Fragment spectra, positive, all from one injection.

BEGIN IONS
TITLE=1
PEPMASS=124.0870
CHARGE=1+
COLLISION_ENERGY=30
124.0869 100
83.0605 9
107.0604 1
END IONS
Composition C6H10N3+; not identified further. May be an in-source fragment. (p = 0.97). Retention time: 1.7 min.
Peak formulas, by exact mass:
- 124.0869: precursor
- 107.0604: C6H7N2+
- 83.0605: C4H7N2+

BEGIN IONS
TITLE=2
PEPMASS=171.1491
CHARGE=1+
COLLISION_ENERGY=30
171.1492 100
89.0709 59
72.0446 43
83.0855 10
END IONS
C9H19N2O+; most likely C9H18N2O as [M+H]+. No structure assigned. (p = 0.90). Retention time: 0.8 min.
Ranked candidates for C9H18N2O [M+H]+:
- 3-Cyclohexyl-1,1-dimethylurea, CN(C)C(=O)NC1CCCCC1: 23%
- not listed: 77%
Peak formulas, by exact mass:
- 171.1492: precursor
- 89.0709: C3H9N2O+
- 83.0855: C6H11+
- 72.0446: C3H6NO+

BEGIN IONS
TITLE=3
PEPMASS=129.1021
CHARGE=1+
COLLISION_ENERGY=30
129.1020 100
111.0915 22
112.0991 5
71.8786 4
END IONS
Composition C6H13N2O+; not identified further. (p = 0.99). Retention time: 0.1 min.
Ranked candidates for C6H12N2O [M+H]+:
- N-(3,4,5,6-tetrahydro-2H-azepin-7-yl)hydroxylamine, ONC1=NCCCCC1: 12%
- not listed: 88%
Peak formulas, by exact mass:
- 129.1020: precursor
- 111.0915: C6H11N2+

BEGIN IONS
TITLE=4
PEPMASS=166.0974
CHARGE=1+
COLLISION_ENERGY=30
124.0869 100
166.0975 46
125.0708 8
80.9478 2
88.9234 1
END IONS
C8H12N3O+; most likely C8H11N3O as [M+H]+. No structure assigned. Likely class: Organonitrogen compounds. (p = 0.98). Retention time: 0.8 min.
Peak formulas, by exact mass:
- 166.0975: precursor
- 125.0708: C6H9N2O+
- 124.0869: C6H10N3+

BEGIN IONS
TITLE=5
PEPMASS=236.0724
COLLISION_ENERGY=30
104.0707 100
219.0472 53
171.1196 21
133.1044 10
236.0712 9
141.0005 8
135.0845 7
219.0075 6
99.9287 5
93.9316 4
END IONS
No confident match or formula. Retention time: 2.8 min.

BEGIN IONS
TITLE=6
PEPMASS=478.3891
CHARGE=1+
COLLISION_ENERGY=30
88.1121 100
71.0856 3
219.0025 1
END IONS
Composition C29H52NO4+; not identified further. Likely class: Steroids and steroid derivatives. (p = 0.92). Retention time: 3.6 min.
Peak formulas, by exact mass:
- 88.1121: C5H14N+

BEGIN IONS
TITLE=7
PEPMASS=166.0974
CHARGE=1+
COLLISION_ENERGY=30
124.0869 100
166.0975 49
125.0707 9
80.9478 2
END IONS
C8H12N3O+; most likely C8H11N3O as [M+H]+. No structure assigned. Likely class: Organonitrogen compounds. (p = 0.99). Retention time: 0.3 min.
Ranked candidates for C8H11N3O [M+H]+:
- N-(2,5-dimethylpyrimidin-4-yl)acetamide, CC(=O)Nc1nc(C)ncc1C (in silico): 8%
- N-(2,6-dimethylpyrimidin-4-yl)acetamide, CC(=O)Nc1cc(C)nc(C)n1 (in silico): 6%
- N-(4,6-dimethylpyrimidin-2-yl)acetamide, CC(=O)Nc1nc(C)cc(C)n1: 6%
- not listed: 80%
Peak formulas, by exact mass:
- 166.0975: precursor
- 125.0707: C6H9N2O+
- 124.0869: C6H10N3+

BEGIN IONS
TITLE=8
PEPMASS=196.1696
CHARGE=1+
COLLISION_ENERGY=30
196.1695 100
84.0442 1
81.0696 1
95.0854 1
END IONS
Composition C12H22NO+; not identified further. (p = 1.00). Retention time: 1.1 min.
Peak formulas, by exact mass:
- 196.1695: precursor
- 95.0854: C7H11+
- 84.0442: C4H6NO+
- 81.0696: C6H9+

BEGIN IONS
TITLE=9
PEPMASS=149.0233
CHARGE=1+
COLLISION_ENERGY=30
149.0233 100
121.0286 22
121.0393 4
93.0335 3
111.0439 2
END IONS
Composition C8H5O3+; not identified further. (p = 1.00). Retention time: 3.9 min.
Peak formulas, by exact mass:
- 149.0233: precursor
- 121.0286: C7H5O2+
- 93.0335: C6H5O+

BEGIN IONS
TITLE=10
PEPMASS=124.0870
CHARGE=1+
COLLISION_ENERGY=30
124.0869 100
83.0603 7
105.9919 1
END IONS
Composition C6H10N3+; not identified further. May be an in-source fragment. (p = 0.98). Retention time: 0.9 min.
Peak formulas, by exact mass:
- 124.0869: precursor
- 83.0603: C4H7N2+

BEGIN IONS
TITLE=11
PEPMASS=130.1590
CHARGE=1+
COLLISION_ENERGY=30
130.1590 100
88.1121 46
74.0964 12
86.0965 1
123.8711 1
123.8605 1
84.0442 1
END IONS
Composition C8H20N+; not identified further. Likely class: Organonitrogen compounds. (p = 1.00). Retention time: 0.2 min.
Peak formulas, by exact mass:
- 130.1590: precursor
- 88.1121: C5H14N+
- 74.0964: C4H12N+

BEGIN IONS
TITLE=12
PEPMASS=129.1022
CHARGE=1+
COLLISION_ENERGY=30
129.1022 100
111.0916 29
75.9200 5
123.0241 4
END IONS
Composition C6H13N2O+; not identified further. (p = 0.98). Retention time: 0.8 min.
Peak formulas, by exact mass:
- 129.1022: precursor
- 111.0916: C6H11N2+

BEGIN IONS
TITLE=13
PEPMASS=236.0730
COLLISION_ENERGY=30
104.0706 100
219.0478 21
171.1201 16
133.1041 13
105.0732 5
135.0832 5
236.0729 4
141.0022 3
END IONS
Unassigned. Retention time: 1.3 min.

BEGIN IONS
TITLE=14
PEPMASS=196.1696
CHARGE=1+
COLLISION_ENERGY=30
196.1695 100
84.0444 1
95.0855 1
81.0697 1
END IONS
Composition C12H22NO+; not identified further. (p = 1.00). Retention time: 0.4 min.
Peak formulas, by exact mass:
- 196.1695: precursor
- 95.0855: C7H11+
- 84.0444: C4H6NO+
- 81.0697: C6H9+

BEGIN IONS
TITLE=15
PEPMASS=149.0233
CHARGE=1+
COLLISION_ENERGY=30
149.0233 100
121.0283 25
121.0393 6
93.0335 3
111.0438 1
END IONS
Composition C8H5O3+; not identified further. (p = 1.00). Retention time: 0.6 min.
Peak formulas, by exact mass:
- 149.0233: precursor
- 121.0283: C7H5O2+
- 93.0335: C6H5O+

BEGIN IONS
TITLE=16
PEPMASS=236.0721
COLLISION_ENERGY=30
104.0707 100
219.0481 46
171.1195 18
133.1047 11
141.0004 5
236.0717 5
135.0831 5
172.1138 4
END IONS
Not annotated. Retention time: 3.0 min.

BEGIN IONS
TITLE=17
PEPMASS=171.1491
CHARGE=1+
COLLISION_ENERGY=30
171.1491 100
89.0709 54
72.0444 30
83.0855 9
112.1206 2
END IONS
C9H19N2O+; most likely C9H18N2O as [M+H]+. No structure assigned. (p = 0.90). Retention time: 1.3 min.
Ranked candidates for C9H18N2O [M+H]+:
- 3-Cyclohexyl-1,1-dimethylurea, CN(C)C(=O)NC1CCCCC1: 23%
- not listed: 77%
Peak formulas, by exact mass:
- 171.1491: precursor
- 89.0709: C3H9N2O+
- 83.0855: C6H11+
- 72.0444: C3H6NO+

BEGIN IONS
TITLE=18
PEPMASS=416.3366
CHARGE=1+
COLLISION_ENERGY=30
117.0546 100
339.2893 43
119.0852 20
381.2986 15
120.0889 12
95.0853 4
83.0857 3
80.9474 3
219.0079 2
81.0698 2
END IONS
Composition C23H46NO5+; not identified further. Likely class: Glycerolipids. (p = 1.00). Retention time: 3.1 min.
Peak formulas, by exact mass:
- 381.2986: C23H41O4+
- 339.2893: C21H39O3+
- 119.0852: C9H11+
- 117.0546: C5H9O3+
- 95.0853: C7H11+

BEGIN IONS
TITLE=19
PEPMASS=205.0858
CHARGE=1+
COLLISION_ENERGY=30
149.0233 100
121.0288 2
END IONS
Composition C12H13O3+; not identified further. (p = 0.98). Retention time: 0.1 min.
Peak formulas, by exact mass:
- 149.0233: C8H5O3+

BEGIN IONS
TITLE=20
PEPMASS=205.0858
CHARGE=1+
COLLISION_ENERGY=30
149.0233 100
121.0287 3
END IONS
Composition C12H13O3+; not identified further. (p = 1.00). Retention time: 0.6 min.
Peak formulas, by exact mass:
- 149.0233: C8H5O3+

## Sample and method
Species: Homo sapiens
Acquired on: Thermo Q Exactive HF hybrid Orbitrap
Sample metadata: method: reversed phase C18, positive mode; mass range: lowmz; genotype: HADHA mutant; treatment: fatty acid supplementation; material: iPSC-derived cardiomyocytes; time: 6 days
Project: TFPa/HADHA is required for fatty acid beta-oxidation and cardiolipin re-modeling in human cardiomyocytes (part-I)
